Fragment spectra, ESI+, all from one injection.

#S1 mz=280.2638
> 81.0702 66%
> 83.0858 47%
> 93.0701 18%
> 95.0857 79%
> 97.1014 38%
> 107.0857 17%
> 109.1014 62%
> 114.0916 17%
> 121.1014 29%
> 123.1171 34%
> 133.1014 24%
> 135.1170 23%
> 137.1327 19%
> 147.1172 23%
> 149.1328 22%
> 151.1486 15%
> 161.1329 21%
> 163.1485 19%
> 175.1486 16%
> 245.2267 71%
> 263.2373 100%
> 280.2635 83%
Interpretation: Composition C18H34NO+; not identified further. Estimated probability 1.00. RT = 11.0 min.
Peak assignments: 280.2635 C18H34NO+ precursor; 263.2373 C18H31O+ (loss of NH3); 245.2267 C18H29+ (loss of H2O + NH3); 163.1485 C12H19+; 151.1486 C11H19+; 149.1328 C11H17+; 147.1172 C11H15+; 137.1327 C10H17+; 135.1170 C10H15+; 133.1014 C10H13+; 123.1171 C9H15+; 121.1014 C9H13+; 114.0916 C6H12NO+; 109.1014 C8H13+; 107.0857 C8H11+; 97.1014 C7H13+; 95.0857 C7H11+; 93.0701 C7H9+; 83.0858 C6H11+; 81.0702 C6H9+

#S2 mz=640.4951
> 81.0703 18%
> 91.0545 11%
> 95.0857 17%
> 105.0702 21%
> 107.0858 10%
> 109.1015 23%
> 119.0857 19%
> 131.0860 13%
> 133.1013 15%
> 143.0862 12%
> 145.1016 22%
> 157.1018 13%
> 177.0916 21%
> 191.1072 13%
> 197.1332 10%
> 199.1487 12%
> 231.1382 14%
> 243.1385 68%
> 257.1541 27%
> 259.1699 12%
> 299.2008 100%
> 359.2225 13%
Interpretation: Ion C40H66NO5+, likely [M+NH4]+ of C40H62O5; structure open. Estimated probability 0.96. RT = 12.4 min.
Peak assignments: 359.2225 C22H31O4+; 299.2008 C20H27O2+; 259.1699 C17H23O2+; 257.1541 C17H21O2+; 243.1385 C16H19O2+; 231.1382 C15H19O2+; 199.1487 C15H19+; 197.1332 C15H17+; 191.1072 C12H15O2+; 177.0916 C11H13O2+; 157.1018 C12H13+; 143.0862 C11H11+; 133.1013 C10H13+; 131.0860 C10H11+; 119.0857 C9H11+; 109.1015 C8H13+; 107.0858 C8H11+; 105.0702 C8H9+; 95.0857 C7H11+; 91.0545 C7H7+; 81.0703 C6H9+

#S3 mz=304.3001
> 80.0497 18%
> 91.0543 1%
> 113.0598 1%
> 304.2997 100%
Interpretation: Composition C21H38N+; not identified further. Class: Pyridines and derivatives. Estimated probability 1.00. RT = 11.8 min.
Peak assignments: 304.2997 C21H38N+ precursor; 91.0543 C7H7+; 80.0497 C5H6N+

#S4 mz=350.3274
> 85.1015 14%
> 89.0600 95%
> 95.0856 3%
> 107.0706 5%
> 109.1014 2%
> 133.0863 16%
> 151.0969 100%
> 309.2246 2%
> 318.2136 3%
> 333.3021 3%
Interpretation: Ion C19H44NO4+, likely [M+NH4]+ of C19H40O4; structure open. Estimated probability 0.94. RT = 11.1 min.
Candidates for C19H40O4 [M+NH4]+, with the chance of each: 50% 2-[2-(2-tridecoxyethoxy)ethoxy]ethanol, CCCCCCCCCCCCCOCCOCCOCCO; 9% 2-[2-(2-tridecan-2-yloxyethoxy)ethoxy]ethanol, CCCCCCCCCCCC(C)OCCOCCOCCO; 41% not listed
Peak assignments: 151.0969 C6H15O4+; 107.0706 C4H11O3+; 85.1015 C6H13+

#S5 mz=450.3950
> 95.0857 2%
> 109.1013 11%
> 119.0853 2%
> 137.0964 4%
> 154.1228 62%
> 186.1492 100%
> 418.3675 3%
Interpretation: Ion C28H52NO3+, likely [M+H]+ of C28H51NO3; structure open. Estimated probability 0.99. RT = 12.1 min.
Candidates for C28H51NO3 [M+H]+, with the chance of each: 15% CCCCCCCCC=CCCCCCCCC(=O)NCC1(CC(=O)OC)CCCCC1 (in silico); 85% not listed
Peak assignments: 186.1492 C10H20NO2+; 154.1228 C9H16NO+; 109.1013 C8H13+

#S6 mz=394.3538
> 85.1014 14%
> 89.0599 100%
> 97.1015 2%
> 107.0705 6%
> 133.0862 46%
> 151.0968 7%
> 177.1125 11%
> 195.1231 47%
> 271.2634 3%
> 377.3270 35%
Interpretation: Ion C21H48NO5+, likely [M+NH4]+ of C21H44O5; structure open. Estimated probability 0.99. RT = 11.1 min.
Candidates for C21H44O5 [M+NH4]+, with the chance of each: 39% 2-[2-[2-(2-tridecoxyethoxy)ethoxy]ethoxy]ethanol, CCCCCCCCCCCCCOCCOCCOCCOCCO; 11% 2-[2-[2-[2-(11-methyldodecoxy)ethoxy]ethoxy]ethoxy]ethanol, CC(C)CCCCCCCCCCOCCOCCOCCOCCO; 3% CCCCCCCCCC(C)CCOCCOCCOCCOCCO (in silico); 47% not listed
Peak assignments: 377.3270 C21H45O5+ (loss of NH3); 195.1231 C8H19O5+; 151.0968 C6H15O4+; 107.0705 C4H11O3+; 85.1014 C6H13+

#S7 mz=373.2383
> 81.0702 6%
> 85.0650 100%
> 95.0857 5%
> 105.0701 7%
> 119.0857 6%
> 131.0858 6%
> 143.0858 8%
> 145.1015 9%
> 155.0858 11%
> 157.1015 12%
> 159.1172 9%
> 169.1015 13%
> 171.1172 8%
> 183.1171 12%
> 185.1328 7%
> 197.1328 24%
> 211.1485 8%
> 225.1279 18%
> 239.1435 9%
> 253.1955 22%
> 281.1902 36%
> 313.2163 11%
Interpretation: Composition C23H33O4+; not identified further. Estimated probability 1.00. RT = 10.9 min.
Peak assignments: 313.2163 C21H29O2+ (loss of C2H4O2); 281.1902 C20H25O+ (loss of C3H8O3); 253.1955 C19H25+; 239.1435 C17H19O+; 225.1279 C16H17O+; 211.1485 C16H19+; 197.1328 C15H17+; 185.1328 C14H17+; 183.1171 C14H15+; 171.1172 C13H15+; 169.1015 C13H13+; 159.1172 C12H15+; 157.1015 C12H13+; 155.0858 C12H11+; 143.0858 C11H11+; 131.0858 C10H11+; 119.0857 C9H11+; 105.0701 C8H9+; 95.0857 C7H11+; 85.0650 C5H9O+; 81.0702 C6H9+

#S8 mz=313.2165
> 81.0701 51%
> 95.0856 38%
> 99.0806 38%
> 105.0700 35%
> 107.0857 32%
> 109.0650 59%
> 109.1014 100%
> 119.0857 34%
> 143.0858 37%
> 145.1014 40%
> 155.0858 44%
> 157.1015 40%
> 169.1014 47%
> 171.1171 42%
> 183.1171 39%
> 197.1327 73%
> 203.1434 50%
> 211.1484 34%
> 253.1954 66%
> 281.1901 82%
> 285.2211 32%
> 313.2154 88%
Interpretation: Composition C21H29O2+; not identified further. Estimated probability 1.00. RT = 10.9 min.
Peak assignments: 313.2154 C21H29O2+ precursor; 285.2211 C20H29O+ (loss of CO); 281.1901 C20H25O+ (loss of CH4O); 253.1954 C19H25+ (loss of C2H4O2); 211.1484 C16H19+; 203.1434 C14H19O+; 197.1327 C15H17+; 183.1171 C14H15+; 171.1171 C13H15+; 169.1014 C13H13+; 157.1015 C12H13+; 155.0858 C12H11+; 143.0858 C11H11+; 119.0857 C9H11+; 109.1014 C8H13+; 109.0650 C7H9O+; 107.0857 C8H11+; 105.0700 C8H9+; 99.0806 C6H11O+; 95.0856 C7H11+; 81.0701 C6H9+

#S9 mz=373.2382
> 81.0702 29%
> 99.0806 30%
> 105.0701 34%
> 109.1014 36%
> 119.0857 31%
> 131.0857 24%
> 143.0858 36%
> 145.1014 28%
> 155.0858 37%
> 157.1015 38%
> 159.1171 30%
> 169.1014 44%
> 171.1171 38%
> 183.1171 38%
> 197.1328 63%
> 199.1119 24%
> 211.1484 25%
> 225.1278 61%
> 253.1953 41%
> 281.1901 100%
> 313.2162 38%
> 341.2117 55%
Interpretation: Composition C23H33O4+; not identified further. Estimated probability 1.00. RT = 10.8 min.
Peak assignments: 341.2117 C22H29O3+ (loss of CH4O); 313.2162 C21H29O2+ (loss of C2H4O2); 281.1901 C20H25O+ (loss of C3H8O3); 253.1953 C19H25+; 225.1278 C16H17O+; 211.1484 C16H19+; 199.1119 C14H15O+; 197.1328 C15H17+; 183.1171 C14H15+; 171.1171 C13H15+; 169.1014 C13H13+; 159.1171 C12H15+; 157.1015 C12H13+; 155.0858 C12H11+; 143.0858 C11H11+; 131.0857 C10H11+; 119.0857 C9H11+; 109.1014 C8H13+; 105.0701 C8H9+; 99.0806 C6H11O+; 81.0702 C6H9+

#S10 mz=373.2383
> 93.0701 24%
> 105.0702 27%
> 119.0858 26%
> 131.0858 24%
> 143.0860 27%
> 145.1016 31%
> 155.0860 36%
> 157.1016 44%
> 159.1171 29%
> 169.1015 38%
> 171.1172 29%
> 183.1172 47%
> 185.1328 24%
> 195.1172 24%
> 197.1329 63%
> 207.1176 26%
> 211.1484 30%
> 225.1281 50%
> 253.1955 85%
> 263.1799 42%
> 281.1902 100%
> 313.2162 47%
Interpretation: Composition C23H33O4+; not identified further. Estimated probability 1.00. RT = 11.0 min.
Peak assignments: 313.2162 C21H29O2+ (loss of C2H4O2); 281.1902 C20H25O+ (loss of C3H8O3); 263.1799 C20H23+; 253.1955 C19H25+; 225.1281 C16H17O+; 211.1484 C16H19+; 197.1329 C15H17+; 195.1172 C15H15+; 185.1328 C14H17+; 183.1172 C14H15+; 171.1172 C13H15+; 169.1015 C13H13+; 159.1171 C12H15+; 157.1016 C12H13+; 155.0860 C12H11+; 143.0860 C11H11+; 131.0858 C10H11+; 119.0858 C9H11+; 105.0702 C8H9+; 93.0701 C7H9+

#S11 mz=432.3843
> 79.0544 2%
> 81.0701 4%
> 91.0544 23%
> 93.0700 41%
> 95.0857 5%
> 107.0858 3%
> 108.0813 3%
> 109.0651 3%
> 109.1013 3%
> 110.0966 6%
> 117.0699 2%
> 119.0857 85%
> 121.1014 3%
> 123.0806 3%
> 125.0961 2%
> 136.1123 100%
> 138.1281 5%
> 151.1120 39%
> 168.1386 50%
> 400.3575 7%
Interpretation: Ion C28H50NO2+, likely [M+H]+ of C28H49NO2; structure open. Estimated probability 0.73. RT = 12.2 min.
Peak assignments: 400.3575 C27H46NO+ (loss of CH4O); 168.1386 C10H18NO+; 151.1120 C10H15O+; 138.1281 C9H16N+; 136.1123 C9H14N+; 119.0857 C9H11+; 110.0966 C7H12N+; 95.0857 C7H11+; 93.0700 C7H9+; 91.0544 C7H7+

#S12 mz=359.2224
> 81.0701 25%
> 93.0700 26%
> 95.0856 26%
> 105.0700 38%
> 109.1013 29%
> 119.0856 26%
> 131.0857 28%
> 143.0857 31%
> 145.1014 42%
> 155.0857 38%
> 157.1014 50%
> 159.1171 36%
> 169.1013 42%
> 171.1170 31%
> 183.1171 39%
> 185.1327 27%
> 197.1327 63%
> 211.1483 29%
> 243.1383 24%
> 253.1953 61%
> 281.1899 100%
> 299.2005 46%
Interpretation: Composition C22H31O4+; not identified further. Estimated probability 1.00. RT = 10.7 min.
Peak assignments: 299.2005 C20H27O2+ (loss of C2H4O2); 281.1899 C20H25O+ (loss of C2H6O3); 253.1953 C19H25+; 243.1383 C16H19O2+; 211.1483 C16H19+; 197.1327 C15H17+; 185.1327 C14H17+; 183.1171 C14H15+; 171.1170 C13H15+; 169.1013 C13H13+; 159.1171 C12H15+; 157.1014 C12H13+; 155.0857 C12H11+; 143.0857 C11H11+; 131.0857 C10H11+; 119.0856 C9H11+; 109.1013 C8H13+; 105.0700 C8H9+; 95.0856 C7H11+; 93.0700 C7H9+; 81.0701 C6H9+

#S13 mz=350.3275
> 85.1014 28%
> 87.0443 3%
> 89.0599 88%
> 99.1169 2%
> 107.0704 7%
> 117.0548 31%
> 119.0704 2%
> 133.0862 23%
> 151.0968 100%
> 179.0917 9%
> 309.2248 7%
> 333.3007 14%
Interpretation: Ion C19H44NO4+, likely [M+NH4]+ of C19H40O4; structure open. Estimated probability 0.99. RT = 11.0 min.
Candidates for C19H40O4 [M+NH4]+, with the chance of each: 48% 2-[2-(2-tridecoxyethoxy)ethoxy]ethanol, CCCCCCCCCCCCCOCCOCCOCCO; 52% not listed
Peak assignments: 333.3007 C19H41O4+ (loss of NH3); 151.0968 C6H15O4+; 117.0548 C5H9O3+; 107.0704 C4H11O3+; 85.1014 C6H13+

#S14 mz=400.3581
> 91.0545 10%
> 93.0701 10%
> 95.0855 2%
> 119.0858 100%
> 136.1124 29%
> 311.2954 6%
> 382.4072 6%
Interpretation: Composition C27H46NO+; not identified further. Estimated probability 1.00. RT = 12.3 min.
Peak assignments: 136.1124 C9H14N+; 119.0858 C9H11+; 93.0701 C7H9+; 91.0545 C7H7+

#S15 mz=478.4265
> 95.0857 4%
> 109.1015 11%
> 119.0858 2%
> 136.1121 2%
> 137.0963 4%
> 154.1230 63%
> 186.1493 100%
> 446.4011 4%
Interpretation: Ion C30H56NO3+, likely [M+H]+ of C30H55NO3; structure open. Estimated probability 0.88. RT = 12.7 min.
Candidates for C30H55NO3 [M+H]+, with the chance of each: 14% CCCCCCCCC=CCCCCCCCCCC(=O)NCC1(CC(=O)OC)CCCCC1 (in silico); 86% not listed
Peak assignments: 186.1493 C10H20NO2+; 154.1230 C9H16NO+; 137.0963 C9H13O+; 109.1015 C8H13+; 95.0857 C7H11+

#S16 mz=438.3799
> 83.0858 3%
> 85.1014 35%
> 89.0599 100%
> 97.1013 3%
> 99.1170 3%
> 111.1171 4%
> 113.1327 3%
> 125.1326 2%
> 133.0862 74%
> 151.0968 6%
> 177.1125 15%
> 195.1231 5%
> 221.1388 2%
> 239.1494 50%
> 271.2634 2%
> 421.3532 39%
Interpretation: Ion C23H52NO6+, likely [M+NH4]+ of C23H48O6; structure open. Class: Organooxygen compounds. Estimated probability 0.99. RT = 10.9 min.
Candidates for C23H48O6 [M+NH4]+, with the chance of each: 30% 2-[2-[2-[2-(2-tridecoxyethoxy)ethoxy]ethoxy]ethoxy]ethanol, CCCCCCCCCCCCCOCCOCCOCCOCCOCCO; 70% not listed
Peak assignments: 421.3532 C23H49O6+ (loss of NH3); 239.1494 C10H23O6+; 195.1231 C8H19O5+; 151.0968 C6H15O4+; 85.1014 C6H13+

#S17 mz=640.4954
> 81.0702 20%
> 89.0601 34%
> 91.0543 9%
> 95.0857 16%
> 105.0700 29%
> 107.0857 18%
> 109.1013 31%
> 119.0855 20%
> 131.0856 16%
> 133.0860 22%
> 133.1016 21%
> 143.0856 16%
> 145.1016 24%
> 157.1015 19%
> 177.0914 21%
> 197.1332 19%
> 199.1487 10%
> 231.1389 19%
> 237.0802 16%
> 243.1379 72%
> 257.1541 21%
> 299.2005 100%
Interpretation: Ion C40H66NO5+, likely [M+NH4]+ of C40H62O5; structure open. Estimated probability 0.94. RT = 12.5 min.
Peak assignments: 299.2005 C20H27O2+; 257.1541 C17H21O2+; 243.1379 C16H19O2+; 231.1389 C15H19O2+; 199.1487 C15H19+; 197.1332 C15H17+; 177.0914 C11H13O2+; 157.1015 C12H13+; 143.0856 C11H11+; 133.1016 C10H13+; 131.0856 C10H11+; 119.0855 C9H11+; 109.1013 C8H13+; 107.0857 C8H11+; 105.0700 C8H9+; 95.0857 C7H11+; 91.0543 C7H7+; 81.0702 C6H9+

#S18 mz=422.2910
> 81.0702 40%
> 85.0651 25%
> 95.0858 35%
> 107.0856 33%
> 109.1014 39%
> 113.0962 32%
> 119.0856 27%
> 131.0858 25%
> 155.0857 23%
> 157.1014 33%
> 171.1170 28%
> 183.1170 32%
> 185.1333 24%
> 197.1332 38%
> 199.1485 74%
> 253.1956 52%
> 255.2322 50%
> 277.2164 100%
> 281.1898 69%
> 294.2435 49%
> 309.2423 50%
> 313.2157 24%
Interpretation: Composition C24H40NO5+; not identified further. Estimated probability 1.00. RT = 11.0 min.
Peak assignments: 313.2157 C21H29O2+; 309.2423 C19H33O3+; 294.2435 C18H32NO2+; 277.2164 C18H29O2+; 255.2322 C16H31O2+; 199.1485 C15H19+; 197.1332 C15H17+; 185.1333 C14H17+; 183.1170 C14H15+; 171.1170 C13H15+; 157.1014 C12H13+; 155.0857 C12H11+; 131.0858 C10H11+; 119.0856 C9H11+; 113.0962 C7H13O+; 109.1014 C8H13+; 107.0856 C8H11+; 95.0858 C7H11+; 85.0651 C5H9O+; 81.0702 C6H9+

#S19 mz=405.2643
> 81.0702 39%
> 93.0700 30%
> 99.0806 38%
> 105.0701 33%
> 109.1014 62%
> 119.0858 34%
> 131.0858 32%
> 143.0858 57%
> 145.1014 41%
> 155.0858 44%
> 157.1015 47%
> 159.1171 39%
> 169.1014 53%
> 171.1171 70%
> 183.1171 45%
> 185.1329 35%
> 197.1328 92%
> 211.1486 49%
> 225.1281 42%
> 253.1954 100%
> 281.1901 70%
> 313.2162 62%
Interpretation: Composition C24H37O5+; not identified further. Estimated probability 0.99. RT = 10.8 min.
Peak assignments: 313.2162 C21H29O2+ (loss of C3H8O3); 253.1954 C19H25+; 211.1486 C16H19+; 197.1328 C15H17+; 185.1329 C14H17+; 183.1171 C14H15+; 171.1171 C13H15+; 169.1014 C13H13+; 159.1171 C12H15+; 157.1015 C12H13+; 155.0858 C12H11+; 143.0858 C11H11+; 131.0858 C10H11+; 119.0858 C9H11+; 109.1014 C8H13+; 105.0701 C8H9+; 99.0806 C6H11O+; 93.0700 C7H9+; 81.0702 C6H9+

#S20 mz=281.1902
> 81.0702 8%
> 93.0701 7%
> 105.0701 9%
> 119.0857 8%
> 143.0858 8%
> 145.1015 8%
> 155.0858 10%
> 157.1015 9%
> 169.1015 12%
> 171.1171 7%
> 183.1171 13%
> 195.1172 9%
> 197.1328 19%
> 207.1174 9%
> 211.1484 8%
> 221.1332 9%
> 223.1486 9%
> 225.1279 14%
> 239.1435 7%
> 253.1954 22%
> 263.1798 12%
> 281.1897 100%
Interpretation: Composition C20H25O+; not identified further. Estimated probability 1.00. RT = 10.8 min.
Peak assignments: 281.1897 C20H25O+ precursor; 263.1798 C20H23+ (loss of H2O); 253.1954 C19H25+ (loss of CO); 239.1435 C17H19O+ (loss of C3H6); 225.1279 C16H17O+ (loss of C4H8); 223.1486 C17H19+ (loss of C3H6O); 221.1332 C17H17+ (loss of C3H8O); 211.1484 C16H19+ (loss of C4H6O); 207.1174 C16H15+ (loss of C4H10O); 197.1328 C15H17+ (loss of C5H8O); 195.1172 C15H15+ (loss of C5H10O); 183.1171 C14H15+ (loss of C6H10O); 171.1171 C13H15+; 169.1015 C13H13+; 157.1015 C12H13+; 155.0858 C12H11+; 143.0858 C11H11+; 119.0857 C9H11+; 105.0701 C8H9+; 93.0701 C7H9+; 81.0702 C6H9+

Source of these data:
Source given for the study: environmental samples
MS platform: Q Exactive
Study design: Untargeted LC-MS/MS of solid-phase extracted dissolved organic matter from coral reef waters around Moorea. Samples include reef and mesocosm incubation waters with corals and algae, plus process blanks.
Setting: coral reef, Moorea
Extract: solid-phase extraction (PPL)
Material: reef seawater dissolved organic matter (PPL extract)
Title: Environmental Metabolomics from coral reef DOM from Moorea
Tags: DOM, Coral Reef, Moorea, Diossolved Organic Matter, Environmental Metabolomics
